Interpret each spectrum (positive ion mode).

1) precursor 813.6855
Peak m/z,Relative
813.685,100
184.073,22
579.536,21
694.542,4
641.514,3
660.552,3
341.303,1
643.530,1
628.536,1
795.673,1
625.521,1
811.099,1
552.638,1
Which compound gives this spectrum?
SM 42:2;O2, C47H93N2O6P, [M+H]+; sphingomyelin by its class-specific fragments. Eluted at 7.8 min.
Peaks: 184.073 = C5H15NO4P+; 341.303 = C21H41O3+; 795.673 = C47H92N2O5P+ (loss of H2O); 813.685 = C47H94N2O6P+ precursor

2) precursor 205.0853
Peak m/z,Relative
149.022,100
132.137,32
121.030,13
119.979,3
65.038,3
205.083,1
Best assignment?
Ion formula C12H13O3+; adduct and structure open. Possibly formed in the source. Eluted at 7.8 min.
Peaks: 121.030 = C7H5O2+ (loss of C5H8O); 149.022 = C8H5O3+ (loss of C4H8); 205.083 = C12H13O3+ precursor

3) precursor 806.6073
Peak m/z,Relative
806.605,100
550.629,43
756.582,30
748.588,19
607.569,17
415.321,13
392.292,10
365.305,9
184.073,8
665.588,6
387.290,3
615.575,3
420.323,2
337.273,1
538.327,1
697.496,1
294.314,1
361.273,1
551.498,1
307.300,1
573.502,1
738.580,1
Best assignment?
Ion formula C47H85NO7P+; adduct and structure open. Eluted at 7.8 min.
Peaks: 184.073 = C5H15NO4P+; 365.305 = C23H41O3+; 387.290 = C25H39O3+; 415.321 = C27H43O3+; 550.629 = C38H80N+; 665.588 = C45H77O3+ (loss of C2H8NO4P); 806.605 = C47H85NO7P+ precursor

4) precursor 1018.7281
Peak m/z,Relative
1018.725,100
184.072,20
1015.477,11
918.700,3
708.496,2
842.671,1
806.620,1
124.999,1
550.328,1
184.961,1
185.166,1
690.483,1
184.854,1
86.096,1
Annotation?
[M+H]+ of PC 54:12, C62H100NO8P. Eluted at 7.8 min.
Peaks: 124.999 = C2H6O4P+; 184.072 = C5H15NO4P+; 806.620 = C51H85NO4P+; 1018.725 = C62H101NO8P+ precursor

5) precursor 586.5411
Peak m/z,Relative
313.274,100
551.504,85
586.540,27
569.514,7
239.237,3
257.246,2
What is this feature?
Level 3: DG 16:0_16:0 | C35H68O5 | [M+NH4]+. The spectrum gives chain length, not branching or attachment site. Eluted at 7.8 min.
Peaks: 313.274 = C19H37O3+; 551.504 = C35H67O4+ (loss of H2O + NH3); 569.514 = C35H69O5+ (loss of NH3); 586.540 = C35H72NO5+ precursor

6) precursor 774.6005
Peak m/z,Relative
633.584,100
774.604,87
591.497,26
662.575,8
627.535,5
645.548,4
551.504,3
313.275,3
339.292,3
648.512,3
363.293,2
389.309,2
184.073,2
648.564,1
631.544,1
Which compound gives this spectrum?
Level 3: PE 38:1 | C43H84NO8P | [M+H]+. Eluted at 7.8 min.
Peaks: 591.497 = C37H67O5+ (loss of C6H18NO3P); 627.535 = C41H71O4+ (loss of C2H14NO4P); 633.584 = C41H77O4+ (loss of C2H8NO4P); 645.548 = C41H73O5+ (loss of C2H12NO3P); 662.575 = C41H76NO5+ (loss of C2H9O3P); 774.604 = C43H85NO8P+ precursor

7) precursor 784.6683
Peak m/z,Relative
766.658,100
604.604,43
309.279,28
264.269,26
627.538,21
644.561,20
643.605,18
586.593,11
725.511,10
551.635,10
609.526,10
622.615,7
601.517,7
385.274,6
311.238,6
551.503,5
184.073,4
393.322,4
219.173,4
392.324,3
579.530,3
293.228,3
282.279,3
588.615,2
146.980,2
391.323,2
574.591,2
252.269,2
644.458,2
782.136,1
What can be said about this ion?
[M+H]+ of HexCer 40:1;O2, C46H89NO8. Eluted at 7.9 min.
Peaks: 264.269 = C18H34N+; 309.279 = C20H37O2+; 311.238 = C22H31O+; 385.274 = C25H37O3+; 551.503 = C35H67O4+; 586.593 = C40H76NO+ (loss of C6H14O7); 604.604 = C40H78NO2+ (loss of C6H12O6); 622.615 = C40H80NO3+ (loss of C6H10O5); 643.605 = C43H79O3+ (loss of C3H11NO5); 766.658 = C46H88NO7+ (loss of H2O)

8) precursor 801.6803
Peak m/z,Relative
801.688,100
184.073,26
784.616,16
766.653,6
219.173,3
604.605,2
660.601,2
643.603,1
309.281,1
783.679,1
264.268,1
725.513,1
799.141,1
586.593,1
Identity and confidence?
Lipid: SM 41:1;O2 (C46H93N2O6P, [M+H]+). Eluted at 7.9 min.
Peaks: 184.073 = C5H15NO4P+; 219.173 = C15H23O+; 604.605 = C40H78NO2+ (loss of C6H16NO4P); 766.653 = C46H89NO5P+ (loss of H2O + NH3); 801.688 = C46H94N2O6P+ precursor

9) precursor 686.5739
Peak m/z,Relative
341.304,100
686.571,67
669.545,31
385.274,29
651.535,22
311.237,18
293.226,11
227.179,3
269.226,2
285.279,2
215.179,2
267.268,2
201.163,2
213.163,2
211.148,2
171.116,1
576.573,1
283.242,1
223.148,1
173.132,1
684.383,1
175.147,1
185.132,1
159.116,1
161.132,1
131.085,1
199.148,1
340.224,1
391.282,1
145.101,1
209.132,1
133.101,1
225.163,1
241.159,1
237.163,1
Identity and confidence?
Lipid: DG 18:0_22:6 (C43H72O5, [M+NH4]+). Eluted at 7.9 min.
Peaks: 293.226 = C22H29+; 311.237 = C22H31O+; 341.304 = C21H41O3+; 385.274 = C25H37O3+; 651.535 = C43H71O4+ (loss of H2O + NH3); 669.545 = C43H73O5+ (loss of NH3); 686.571 = C43H76NO5+ precursor

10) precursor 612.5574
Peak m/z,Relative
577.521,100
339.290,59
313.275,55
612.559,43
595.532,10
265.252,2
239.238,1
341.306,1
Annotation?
[M+NH4]+ of DG 16:0_18:1, C37H70O5 (rule-based lipid annotation). Eluted at 7.9 min.
Peaks: 313.275 = C19H37O3+; 339.290 = C21H39O3+; 577.521 = C37H69O4+ (loss of H2O + NH3); 595.532 = C37H71O5+ (loss of NH3); 612.559 = C37H74NO5+ precursor

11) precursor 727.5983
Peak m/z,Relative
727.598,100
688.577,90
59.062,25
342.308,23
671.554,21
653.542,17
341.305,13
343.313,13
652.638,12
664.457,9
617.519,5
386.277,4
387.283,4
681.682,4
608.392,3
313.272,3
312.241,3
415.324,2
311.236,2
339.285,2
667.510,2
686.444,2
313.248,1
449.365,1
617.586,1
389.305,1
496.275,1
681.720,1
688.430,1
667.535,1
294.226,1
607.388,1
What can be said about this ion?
Ion formula C45H79N2O5+; adduct and structure open. This ion alone may not settle the call. Eluted at 8.0 min.
Peaks: 341.305 = C21H41O3+; 343.313 = C23H39N2+; 387.283 = C20H39N2O5+; 727.598 = C45H79N2O5+ precursor

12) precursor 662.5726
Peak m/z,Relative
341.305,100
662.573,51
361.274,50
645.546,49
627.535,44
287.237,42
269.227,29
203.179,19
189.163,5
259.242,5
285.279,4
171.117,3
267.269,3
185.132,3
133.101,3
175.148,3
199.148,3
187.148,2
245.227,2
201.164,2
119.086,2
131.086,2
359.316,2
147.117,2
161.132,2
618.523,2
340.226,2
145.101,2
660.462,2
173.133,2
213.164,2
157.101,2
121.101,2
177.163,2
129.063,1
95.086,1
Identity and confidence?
[M+NH4]+ of DG 18:0_20:4, C41H72O5 (rule-based lipid annotation). Eluted at 8.0 min.
Peaks: 189.163 = C14H21+; 203.179 = C15H23+; 259.242 = C19H31+; 269.227 = C20H29+; 287.237 = C20H31O+; 341.305 = C21H41O3+; 361.274 = C23H37O3+; 627.535 = C41H71O4+ (loss of H2O + NH3); 645.546 = C41H73O5+ (loss of NH3); 662.573 = C41H76NO5+ precursor

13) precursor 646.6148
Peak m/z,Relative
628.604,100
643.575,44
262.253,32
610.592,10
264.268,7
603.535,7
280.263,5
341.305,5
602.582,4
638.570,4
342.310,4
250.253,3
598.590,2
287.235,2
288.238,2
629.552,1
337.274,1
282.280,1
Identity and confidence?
C42H80NO3+; most likely C42H79NO3 as [M+H]+. No structure assigned. Likely class: Sphingolipids. Eluted at 8.0 min.
Peaks: 262.253 = C18H32N+; 264.268 = C18H34N+; 280.263 = C18H34NO+; 341.305 = C21H41O3+; 610.592 = C42H76NO+ (loss of 2 H2O); 628.604 = C42H78NO2+ (loss of H2O)

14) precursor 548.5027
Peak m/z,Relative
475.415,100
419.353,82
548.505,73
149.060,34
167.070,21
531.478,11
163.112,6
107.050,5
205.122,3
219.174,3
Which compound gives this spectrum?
Ion formula C35H66NO3+; adduct and structure open. Likely class: Fatty Acyls. Eluted at 8.2 min.
Peaks: 107.050 = C7H7O+; 149.060 = C9H9O2+; 163.112 = C11H15O+; 167.070 = C9H11O3+; 419.353 = C27H47O3+ (loss of C8H19N); 475.415 = C31H55O3+ (loss of C4H11N); 531.478 = C35H63O3+ (loss of NH3); 548.505 = C35H66NO3+ precursor

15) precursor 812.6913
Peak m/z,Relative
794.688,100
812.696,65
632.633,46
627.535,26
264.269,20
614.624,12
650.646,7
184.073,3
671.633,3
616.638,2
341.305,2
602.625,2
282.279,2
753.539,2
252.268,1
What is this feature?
C48H94NO8+; most likely C48H93NO8 as [M+H]+. No structure assigned. Eluted at 8.4 min.
Peaks: 264.269 = C18H34N+; 614.624 = C42H80NO+ (loss of C6H14O7); 632.633 = C42H82NO2+ (loss of C6H12O6); 650.646 = C42H84NO3+ (loss of C6H10O5); 794.688 = C48H92NO7+ (loss of H2O); 812.696 = C48H94NO8+ precursor

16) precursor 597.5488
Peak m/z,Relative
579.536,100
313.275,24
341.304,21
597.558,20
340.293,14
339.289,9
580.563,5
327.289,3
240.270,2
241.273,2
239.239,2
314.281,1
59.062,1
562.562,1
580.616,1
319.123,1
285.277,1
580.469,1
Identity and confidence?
C37H73O5+; most likely C37H72O5 as [M+H]+. No structure assigned. Likely class: Glycerolipids. Eluted at 8.4 min.
Peaks: 313.275 = C19H37O3+; 339.289 = C21H39O3+; 341.304 = C21H41O3+; 579.536 = C37H71O4+ (loss of H2O)

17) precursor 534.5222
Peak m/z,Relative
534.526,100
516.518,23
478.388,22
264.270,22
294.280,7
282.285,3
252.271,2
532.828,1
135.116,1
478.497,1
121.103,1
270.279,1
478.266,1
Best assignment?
Ion formula C35H68NO2+; adduct and structure open. Likely class: Sphingolipids. Eluted at 8.4 min.
Peaks: 135.116 = C10H15+; 252.271 = C17H34N+; 264.270 = C18H34N+; 294.280 = C19H36NO+; 516.518 = C35H66NO+ (loss of H2O); 534.526 = C35H68NO2+ precursor

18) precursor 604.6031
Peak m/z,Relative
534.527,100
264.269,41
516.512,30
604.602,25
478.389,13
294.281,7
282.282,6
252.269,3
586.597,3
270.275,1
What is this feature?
Ion formula C40H78NO2+; adduct and structure open. Eluted at 8.5 min.
Peaks: 264.269 = C18H34N+; 294.281 = C19H36NO+; 516.512 = C35H66NO+ (loss of C5H12O); 534.527 = C35H68NO2+ (loss of C5H10); 604.602 = C40H78NO2+ precursor

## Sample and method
Source: Mus musculus
Method: QTOF positive mode
Time: 1 year old
Genotype: ABCA1/ABCG1 double knockout, RPE specific (Tyrosinase Cre)
Sex: male
Material: retinal tissue
Title: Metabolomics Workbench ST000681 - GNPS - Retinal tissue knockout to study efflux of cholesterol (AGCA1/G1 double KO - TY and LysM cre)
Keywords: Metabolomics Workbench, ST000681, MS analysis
